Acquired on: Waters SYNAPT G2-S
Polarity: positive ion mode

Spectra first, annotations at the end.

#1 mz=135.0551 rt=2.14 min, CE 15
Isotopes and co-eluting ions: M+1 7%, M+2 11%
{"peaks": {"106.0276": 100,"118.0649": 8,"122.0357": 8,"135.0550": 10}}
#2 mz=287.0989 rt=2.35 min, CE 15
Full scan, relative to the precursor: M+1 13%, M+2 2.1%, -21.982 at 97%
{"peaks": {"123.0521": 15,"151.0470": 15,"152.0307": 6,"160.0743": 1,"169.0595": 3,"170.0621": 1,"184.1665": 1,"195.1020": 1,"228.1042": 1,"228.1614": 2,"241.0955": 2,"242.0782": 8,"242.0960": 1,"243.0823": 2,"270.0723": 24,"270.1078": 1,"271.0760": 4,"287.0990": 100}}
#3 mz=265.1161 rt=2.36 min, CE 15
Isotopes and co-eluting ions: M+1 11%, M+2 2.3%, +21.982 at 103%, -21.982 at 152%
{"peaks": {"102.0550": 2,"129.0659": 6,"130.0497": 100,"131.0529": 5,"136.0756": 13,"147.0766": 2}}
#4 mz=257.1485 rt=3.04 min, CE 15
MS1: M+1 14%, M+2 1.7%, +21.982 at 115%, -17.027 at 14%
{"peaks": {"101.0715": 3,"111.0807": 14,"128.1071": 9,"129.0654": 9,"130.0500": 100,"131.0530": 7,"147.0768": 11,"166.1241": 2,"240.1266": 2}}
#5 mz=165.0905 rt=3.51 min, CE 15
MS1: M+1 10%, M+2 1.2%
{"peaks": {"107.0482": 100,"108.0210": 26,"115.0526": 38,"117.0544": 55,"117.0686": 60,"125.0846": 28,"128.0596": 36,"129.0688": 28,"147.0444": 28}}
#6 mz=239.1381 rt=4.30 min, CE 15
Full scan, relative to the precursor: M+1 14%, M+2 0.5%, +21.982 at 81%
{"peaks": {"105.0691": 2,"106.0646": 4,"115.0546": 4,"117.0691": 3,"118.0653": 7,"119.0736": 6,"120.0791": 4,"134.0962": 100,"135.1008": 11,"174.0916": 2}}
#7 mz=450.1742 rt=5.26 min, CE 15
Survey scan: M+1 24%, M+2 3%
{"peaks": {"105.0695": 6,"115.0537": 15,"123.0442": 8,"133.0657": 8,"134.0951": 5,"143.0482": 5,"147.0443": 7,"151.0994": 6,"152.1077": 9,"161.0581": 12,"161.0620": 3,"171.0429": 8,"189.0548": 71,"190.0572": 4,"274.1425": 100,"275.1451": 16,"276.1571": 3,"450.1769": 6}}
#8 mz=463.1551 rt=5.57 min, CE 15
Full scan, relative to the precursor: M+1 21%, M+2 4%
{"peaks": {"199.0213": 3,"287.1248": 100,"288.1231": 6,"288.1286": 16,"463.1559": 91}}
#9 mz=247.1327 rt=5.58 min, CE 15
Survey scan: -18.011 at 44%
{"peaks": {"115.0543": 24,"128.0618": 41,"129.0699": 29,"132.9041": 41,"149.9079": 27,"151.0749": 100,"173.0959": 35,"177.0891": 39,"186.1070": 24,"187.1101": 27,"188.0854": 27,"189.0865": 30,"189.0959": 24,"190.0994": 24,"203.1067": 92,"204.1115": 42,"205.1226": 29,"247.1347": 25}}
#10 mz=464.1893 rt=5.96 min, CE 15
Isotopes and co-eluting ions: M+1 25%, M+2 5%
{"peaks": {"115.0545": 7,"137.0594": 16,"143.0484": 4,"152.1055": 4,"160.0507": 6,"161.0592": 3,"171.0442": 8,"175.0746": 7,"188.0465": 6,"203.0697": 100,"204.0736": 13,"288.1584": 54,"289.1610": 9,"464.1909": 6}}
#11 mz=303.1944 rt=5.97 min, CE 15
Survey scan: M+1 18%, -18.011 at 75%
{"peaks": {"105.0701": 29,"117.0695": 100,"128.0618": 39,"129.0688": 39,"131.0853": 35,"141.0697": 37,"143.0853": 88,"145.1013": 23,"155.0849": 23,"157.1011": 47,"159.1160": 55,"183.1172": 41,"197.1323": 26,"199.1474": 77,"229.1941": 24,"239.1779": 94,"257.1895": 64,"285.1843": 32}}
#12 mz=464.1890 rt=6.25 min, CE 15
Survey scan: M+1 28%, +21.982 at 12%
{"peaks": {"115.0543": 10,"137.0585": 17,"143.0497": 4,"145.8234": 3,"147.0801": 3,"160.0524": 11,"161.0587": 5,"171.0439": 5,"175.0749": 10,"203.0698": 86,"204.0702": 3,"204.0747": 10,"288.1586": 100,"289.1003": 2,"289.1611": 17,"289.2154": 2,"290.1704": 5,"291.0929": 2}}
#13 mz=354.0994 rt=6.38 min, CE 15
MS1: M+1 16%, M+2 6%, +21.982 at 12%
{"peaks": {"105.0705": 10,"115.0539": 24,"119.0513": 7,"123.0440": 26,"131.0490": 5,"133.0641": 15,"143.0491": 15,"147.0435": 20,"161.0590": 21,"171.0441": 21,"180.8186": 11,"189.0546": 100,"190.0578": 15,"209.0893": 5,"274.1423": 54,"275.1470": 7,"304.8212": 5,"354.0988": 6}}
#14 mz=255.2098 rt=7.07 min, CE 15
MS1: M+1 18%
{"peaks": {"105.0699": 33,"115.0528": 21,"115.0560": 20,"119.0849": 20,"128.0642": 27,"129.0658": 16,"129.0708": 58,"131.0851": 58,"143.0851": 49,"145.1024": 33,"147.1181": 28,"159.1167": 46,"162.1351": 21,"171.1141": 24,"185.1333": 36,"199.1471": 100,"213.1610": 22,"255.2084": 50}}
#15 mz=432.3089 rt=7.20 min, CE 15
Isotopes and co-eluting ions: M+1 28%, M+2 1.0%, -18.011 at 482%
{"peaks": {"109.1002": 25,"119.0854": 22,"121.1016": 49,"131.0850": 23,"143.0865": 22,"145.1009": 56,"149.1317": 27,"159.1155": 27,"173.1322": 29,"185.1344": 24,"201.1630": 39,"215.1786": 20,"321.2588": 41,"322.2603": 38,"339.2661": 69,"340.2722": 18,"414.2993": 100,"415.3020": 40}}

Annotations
1 (135.0551): Composition C7H7N2O+; not identified further.
2 (287.0989): Best structure, with high confidence: Phenylacetylglutamine, NC(=O)CCC(NC(=O)Cc1ccccc1)C(=O)O (C13H16N2O4, [M+Na]+). Likely class: Carboxylic acids and derivatives.
Structure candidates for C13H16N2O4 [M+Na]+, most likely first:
- Phenylacetylglutamine, NC(=O)CCC(NC(=O)Cc1ccccc1)C(=O)O (0.90)
- something else (0.10)
3 (265.1161): Best structure, with high confidence: Phenylacetylglutamine, NC(=O)CCC(NC(=O)Cc1ccccc1)C(=O)O (C13H16N2O4, [M+H]+). Likely class: Carboxylic acids and derivatives. Confidence 0.93.
Structure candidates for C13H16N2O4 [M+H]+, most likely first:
- Phenylacetylglutamine, NC(=O)CCC(NC(=O)Cc1ccccc1)C(=O)O (0.93)
- something else (0.07)
4 (257.1485): Ion C12H21N2O4+, likely [M+H]+ of C12H20N2O4; structure open. Likely class: Carboxylic acids and derivatives.
Structure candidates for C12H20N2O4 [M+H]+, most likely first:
- C=CCCCCC(=O)NC(CCC(N)=O)C(=O)O (in silico) (0.08)
- N(2)-[(2E)-3-methylhex-2-enoyl]-glutamine, CCCC(C)=CC(=O)NC(CCC(N)=O)C(=O)O (0.03)
- something else (0.89)
5 (165.0905): Composition C10H13O2+; not identified further. Confidence 0.97.
Structure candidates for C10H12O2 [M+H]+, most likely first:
- 1-(3-phenyloxiran-2-yl)ethan-1-ol, CC(O)C1OC1c1ccccc1 (0.11)
- 10-hydroxy-4,6-decadiyn-3-one, CCC(=O)C#CC#CCCCO (0.04)
- something else (0.85)
6 (239.1381): Ion C12H19N2O3+, likely [M+H]+ of C12H18N2O3; structure open. Likely class: Carboxylic acids and derivatives. Confidence 0.93.
Structure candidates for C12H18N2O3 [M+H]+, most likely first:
- CC(=O)NC(CCCCn1cccc1)C(=O)O (in silico) (0.21)
- something else (0.79)
7 (450.1742): Ion C22H28NO9+, likely [M+H]+ of C22H27NO9; structure open. Likely class: Organooxygen compounds.
Structure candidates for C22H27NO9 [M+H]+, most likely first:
- O=C(O)C1OC(Oc2cc(C=CC=CC(=O)N3CCCCC3)ccc2O)C(O)C(O)C1O (0.17)
- O=C(O)C1OC(Oc2ccc(C=CC=CC(=O)N3CCCCC3)cc2O)C(O)C(O)C1O (in silico) (0.06)
- something else (0.77)
8 (463.1551): Ion C21H28NaO10+, likely [M+Na]+ of C21H28O10; structure open. Confidence 0.96.
Structure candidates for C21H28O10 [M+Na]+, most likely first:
- gamma-CEHC glucuronide, Cc1c(OC2OC(C(=O)O)C(O)C(O)C2O)cc2c(c1C)OC(C)(CCC(=O)O)CC2 (0.44)
- something else (0.56)
9 (247.1327): Composition C15H19O3+; not identified further.
10 (464.1893): Ion C23H30NO9+, likely [M+H]+ of C23H29NO9; structure open. Likely class: Organooxygen compounds.
Structure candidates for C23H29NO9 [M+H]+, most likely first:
- COc1cc(C=CC=CC(=O)N2CCCCC2)ccc1OC1OC(C(=O)O)C(O)C(O)C1O (in silico) (0.21)
- COc1ccc(C=CC=CC(=O)N2CCCCC2)cc1OC1OC(C(=O)O)C(O)C(O)C1O (in silico) (0.03)
- something else (0.76)
11 (303.1944): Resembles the [M+H-H2O]+ spectrum of a known compound (CC1C(=O)CC2C3CCC(C(=O)O)C12CC3(C)CO, m/z 249.1485); the precursor differs by +C4H6. That gives C19H27O3+. The scaffold is a hypothesis.
12 (464.1890): Ion C23H30NO9+, likely [M+H]+ of C23H29NO9; structure open. Likely class: Organooxygen compounds. Confidence 0.94.
Structure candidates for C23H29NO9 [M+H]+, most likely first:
- COc1cc(C=CC=CC(=O)N2CCCCC2)ccc1OC1OC(C(=O)O)C(O)C(O)C1O (in silico) (0.21)
- COc1ccc(C=CC=CC(=O)N2CCCCC2)cc1OC1OC(C(=O)O)C(O)C(O)C1O (in silico) (0.03)
- something else (0.76)
13 (354.0994): Ion C16H20NO6S+, likely [M+H]+ of C16H19NO6S; structure open. Confidence 0.96.
Structure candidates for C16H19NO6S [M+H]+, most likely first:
- O=C(C=CC=Cc1ccc(O)c(OS(=O)(=O)O)c1)N1CCCCC1 (in silico) (0.08)
- O=C(C=CC=Cc1ccc(OS(=O)(=O)O)c(O)c1)N1CCCCC1 (in silico) (0.07)
- something else (0.85)
14 (255.2098): Composition C19H27+; not identified further.
15 (432.3089): Main product ions: 414.2993 C26H40NO3+, 339.2661 C24H35O+, 145.1009 C11H13+. [M+H-H2O]+ of C26H43NO5: glycodeoxycholic acid, CC(CCC(=O)NCC(=O)O)C1CCC2C3CCC4CC(O)CCC4(C)C3CC(O)C12C, or an isomer much like it. Likely class: Steroids and steroid derivatives. Confidence 0.94.
Structure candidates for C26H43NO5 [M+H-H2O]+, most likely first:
- glycodeoxycholic acid, CC(CCC(=O)NCC(=O)O)C1CCC2C3CCC4CC(O)CCC4(C)C3CC(O)C12C (0.44)
- Glycoursodeoxycholic acid, CC(CCC(=O)NCC(=O)O)C1CCC2C3C(O)CC4CC(O)CCC4(C)C3CCC12C (0.09)
- something else (0.47)
